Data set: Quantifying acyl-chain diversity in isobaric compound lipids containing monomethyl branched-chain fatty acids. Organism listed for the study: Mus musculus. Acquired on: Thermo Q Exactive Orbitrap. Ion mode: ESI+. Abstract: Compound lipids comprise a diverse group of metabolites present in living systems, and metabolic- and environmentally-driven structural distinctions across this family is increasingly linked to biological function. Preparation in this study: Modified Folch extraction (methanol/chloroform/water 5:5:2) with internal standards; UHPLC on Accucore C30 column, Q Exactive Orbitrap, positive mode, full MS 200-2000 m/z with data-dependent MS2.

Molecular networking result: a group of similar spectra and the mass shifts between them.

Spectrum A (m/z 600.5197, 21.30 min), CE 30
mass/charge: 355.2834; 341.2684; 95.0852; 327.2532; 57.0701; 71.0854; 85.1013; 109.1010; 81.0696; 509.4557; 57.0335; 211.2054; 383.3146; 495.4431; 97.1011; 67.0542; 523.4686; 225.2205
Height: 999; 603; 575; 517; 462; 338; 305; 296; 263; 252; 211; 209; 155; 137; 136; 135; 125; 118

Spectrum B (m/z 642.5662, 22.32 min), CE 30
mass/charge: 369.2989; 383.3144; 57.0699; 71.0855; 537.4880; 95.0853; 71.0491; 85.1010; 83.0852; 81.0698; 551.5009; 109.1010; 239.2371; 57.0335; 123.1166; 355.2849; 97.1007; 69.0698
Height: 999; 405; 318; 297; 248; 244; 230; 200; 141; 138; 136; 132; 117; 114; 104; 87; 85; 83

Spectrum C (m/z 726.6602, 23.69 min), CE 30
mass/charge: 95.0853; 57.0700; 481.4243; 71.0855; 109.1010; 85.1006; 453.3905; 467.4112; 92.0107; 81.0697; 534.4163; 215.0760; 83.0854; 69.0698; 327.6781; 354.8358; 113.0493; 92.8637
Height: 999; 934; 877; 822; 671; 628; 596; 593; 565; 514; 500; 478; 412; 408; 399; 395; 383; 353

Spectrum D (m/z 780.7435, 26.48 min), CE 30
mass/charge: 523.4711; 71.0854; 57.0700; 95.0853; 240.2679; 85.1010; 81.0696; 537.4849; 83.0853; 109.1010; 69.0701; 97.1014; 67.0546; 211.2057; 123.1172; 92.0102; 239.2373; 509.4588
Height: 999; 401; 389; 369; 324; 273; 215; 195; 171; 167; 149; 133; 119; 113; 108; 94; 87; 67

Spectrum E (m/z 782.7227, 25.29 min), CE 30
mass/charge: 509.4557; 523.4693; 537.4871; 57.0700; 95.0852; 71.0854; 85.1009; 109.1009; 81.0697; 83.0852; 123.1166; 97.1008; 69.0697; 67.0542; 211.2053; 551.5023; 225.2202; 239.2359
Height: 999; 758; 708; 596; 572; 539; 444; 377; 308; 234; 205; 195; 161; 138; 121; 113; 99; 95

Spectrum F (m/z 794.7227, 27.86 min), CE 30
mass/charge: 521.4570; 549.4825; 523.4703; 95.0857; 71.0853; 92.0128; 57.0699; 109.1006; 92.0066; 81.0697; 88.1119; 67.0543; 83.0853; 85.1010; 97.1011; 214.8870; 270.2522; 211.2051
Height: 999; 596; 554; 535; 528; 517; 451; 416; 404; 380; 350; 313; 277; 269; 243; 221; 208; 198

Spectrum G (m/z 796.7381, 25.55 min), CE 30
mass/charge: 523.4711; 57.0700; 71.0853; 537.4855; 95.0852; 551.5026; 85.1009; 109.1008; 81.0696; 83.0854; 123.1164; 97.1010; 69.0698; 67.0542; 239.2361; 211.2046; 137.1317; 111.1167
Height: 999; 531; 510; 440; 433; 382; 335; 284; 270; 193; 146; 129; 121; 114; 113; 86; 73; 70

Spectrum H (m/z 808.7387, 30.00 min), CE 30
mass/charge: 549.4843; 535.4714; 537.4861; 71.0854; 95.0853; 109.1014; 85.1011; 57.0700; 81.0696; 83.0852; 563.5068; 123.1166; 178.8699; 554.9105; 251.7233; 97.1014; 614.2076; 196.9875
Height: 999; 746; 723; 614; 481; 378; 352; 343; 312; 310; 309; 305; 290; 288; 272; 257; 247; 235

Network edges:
E to G: +14.0154, +CH2
B to E: +140.1565, +C10H20
A to E: +182.2030, +C13H26
D to E: +1.9792, +O -CH2
E to F: +12.0000, +C
E to H: +26.0161, +C2H2
C to E: +56.0625, +C4H8

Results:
E: Lipid: TG 45:0 (C48H92O6, [M+NH4]+). Only the total of carbons and double bonds is known.
G: Lipid: TG 46:0 (C49H94O6, [M+NH4]+).
B: C38H76NO6+; most likely C38H72O6 as [M+NH4]+. No structure assigned. Likely class: Glycerolipids.
A: C35H70NO6+; most likely C35H66O6 as [M+NH4]+. No structure assigned. Likely class: Glycerolipids.
D: The ion is C49H98NO5+. Likely class: Glycerolipids.
F: The ion is C49H96NO6+. Likely class: Glycerolipids.
H: [M+NH4]+ of TG 47:1, C50H94O6 (rule-based lipid annotation). Sum composition; the individual chains are not resolved.
C: Best ion formula, uncertain: C44H88NO6+.
